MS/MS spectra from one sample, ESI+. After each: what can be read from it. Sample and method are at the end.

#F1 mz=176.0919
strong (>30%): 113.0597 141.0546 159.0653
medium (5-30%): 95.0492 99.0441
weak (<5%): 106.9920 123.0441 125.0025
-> Likely formula C7H10O4 ([M+NH4]+, ion C7H14NO4+). Confidence 0.94. Retention time: 131 s.
Fragment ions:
  159.0653 = C7H11O4+
  141.0546 = C7H9O3+
  123.0441 = C7H7O2+
  113.0597 = C6H9O2+
  99.0441 = C5H7O2+
  95.0492 = C6H7O+

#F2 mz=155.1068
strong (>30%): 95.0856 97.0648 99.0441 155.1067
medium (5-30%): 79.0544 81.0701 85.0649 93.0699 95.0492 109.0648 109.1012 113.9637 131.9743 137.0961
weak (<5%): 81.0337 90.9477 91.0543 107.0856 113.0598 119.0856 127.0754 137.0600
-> The ion is C9H15O2+. Confidence 1.00. Retention time: 123 s.
Fragment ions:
  155.1067 = C9H15O2+ (precursor)
  137.0961 = C9H13O+
  119.0856 = C9H11+
  109.1012 = C8H13+
  109.0648 = C7H9O+
  107.0856 = C8H11+
  99.0441 = C5H7O2+
  97.0648 = C6H9O+
  95.0856 = C7H11+
  95.0492 = C6H7O+
  93.0699 = C7H9+
  91.0543 = C7H7+
  85.0649 = C5H9O+
  81.0701 = C6H9+
  81.0337 = C5H5O+
  79.0544 = C6H7+

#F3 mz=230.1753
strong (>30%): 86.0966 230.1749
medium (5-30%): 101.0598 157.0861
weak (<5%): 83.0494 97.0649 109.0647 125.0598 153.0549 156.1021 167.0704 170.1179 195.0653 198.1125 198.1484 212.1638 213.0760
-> Likely formula C12H23NO3 ([M+H]+, ion C12H24NO3+). Confidence 0.74. Retention time: 125 s.
Fragment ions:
  230.1749 = C12H24NO3+ (precursor)
  157.0861 = C8H13O3+
  156.1021 = C8H14NO2+
  101.0598 = C5H9O2+
  97.0649 = C6H9O+
  86.0966 = C5H12N+

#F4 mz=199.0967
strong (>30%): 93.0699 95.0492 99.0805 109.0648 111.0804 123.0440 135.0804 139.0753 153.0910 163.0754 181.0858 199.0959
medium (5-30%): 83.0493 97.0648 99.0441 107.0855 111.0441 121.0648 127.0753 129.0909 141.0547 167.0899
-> Likely formula C10H14O4 ([M+H]+, ion C10H15O4+). Confidence 0.85. Retention time: 129 s.
Fragment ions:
  199.0959 = C10H15O4+ (precursor)
  181.0858 = C10H13O3+
  163.0754 = C10H11O2+
  153.0910 = C9H13O2+
  141.0547 = C7H9O3+
  139.0753 = C8H11O2+
  129.0909 = C7H13O2+
  127.0753 = C7H11O2+
  123.0440 = C7H7O2+
  111.0804 = C7H11O+
  111.0441 = C6H7O2+
  109.0648 = C7H9O+
  107.0855 = C8H11+
  99.0805 = C6H11O+
  99.0441 = C5H7O2+
  97.0648 = C6H9O+
  95.0492 = C6H7O+
  93.0699 = C7H9+
  83.0493 = C5H7O+

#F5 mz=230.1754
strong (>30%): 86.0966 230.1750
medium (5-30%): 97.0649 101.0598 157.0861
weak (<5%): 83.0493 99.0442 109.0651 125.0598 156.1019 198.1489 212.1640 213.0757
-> Likely formula C12H23NO3 ([M+H]+, ion C12H24NO3+). Confidence 0.74. Retention time: 132 s.
Fragment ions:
  230.1750 = C12H24NO3+ (precursor)
  157.0861 = C8H13O3+
  101.0598 = C5H9O2+
  97.0649 = C6H9O+
  86.0966 = C5H12N+

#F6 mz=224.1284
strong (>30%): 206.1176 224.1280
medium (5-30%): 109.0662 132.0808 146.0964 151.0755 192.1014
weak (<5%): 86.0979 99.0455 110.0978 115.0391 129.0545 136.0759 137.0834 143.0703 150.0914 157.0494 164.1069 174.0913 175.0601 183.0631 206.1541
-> The ion is C12H18NO3+. Confidence 1.00. Retention time: 128 s.
Fragment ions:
  224.1280 = C12H18NO3+ (precursor)
  206.1176 = C12H16NO2+
  192.1014 = C11H14NO2+
  174.0913 = C11H12NO+
  164.1069 = C10H14NO+
  151.0755 = C9H11O2+
  146.0964 = C10H12N+
  132.0808 = C9H10N+

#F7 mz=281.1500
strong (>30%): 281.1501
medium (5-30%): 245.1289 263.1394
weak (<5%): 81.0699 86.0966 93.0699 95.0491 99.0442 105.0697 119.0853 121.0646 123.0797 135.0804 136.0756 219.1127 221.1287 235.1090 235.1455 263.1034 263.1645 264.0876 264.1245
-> The ion is C14H21N2O4+. Confidence 1.00. Retention time: 125 s.
Fragment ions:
  281.1501 = C14H21N2O4+ (precursor)
  263.1394 = C14H19N2O3+
  245.1289 = C14H17N2O2+
  99.0442 = C5H7O2+
  93.0699 = C7H9+

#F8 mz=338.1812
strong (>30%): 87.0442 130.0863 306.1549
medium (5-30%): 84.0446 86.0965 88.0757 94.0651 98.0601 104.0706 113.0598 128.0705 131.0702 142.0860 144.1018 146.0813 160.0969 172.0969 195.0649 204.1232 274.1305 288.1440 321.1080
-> Likely formula C14H27NO8 ([M+H]+, ion C14H28NO8+). Likely class: Organooxygen compounds. Confidence 0.98. Retention time: 128 s.
Fragment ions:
  306.1549 = C13H24NO7+
  288.1440 = C13H22NO6+
  204.1232 = C9H18NO4+
  172.0969 = C8H14NO3+
  160.0969 = C7H14NO3+
  146.0813 = C6H12NO3+
  144.1018 = C7H14NO2+
  142.0860 = C7H12NO2+
  131.0702 = C6H11O3+
  130.0863 = C6H12NO2+
  128.0705 = C6H10NO2+
  113.0598 = C6H9O2+
  104.0706 = C4H10NO2+
  98.0601 = C5H8NO+
  94.0651 = C6H8N+
  88.0757 = C4H10NO+
  87.0442 = C4H7O2+
  86.0965 = C5H12N+
  84.0446 = C4H6NO+

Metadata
Source given for the study: environmental samples
Acquired on: Q Exactive
Preparation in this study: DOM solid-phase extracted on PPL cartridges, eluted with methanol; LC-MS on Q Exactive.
Extract: PPL solid-phase extraction, methanol
Material: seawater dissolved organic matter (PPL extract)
Setting: water depth 150 m
Dataset: DOM - Patagonia Fjord
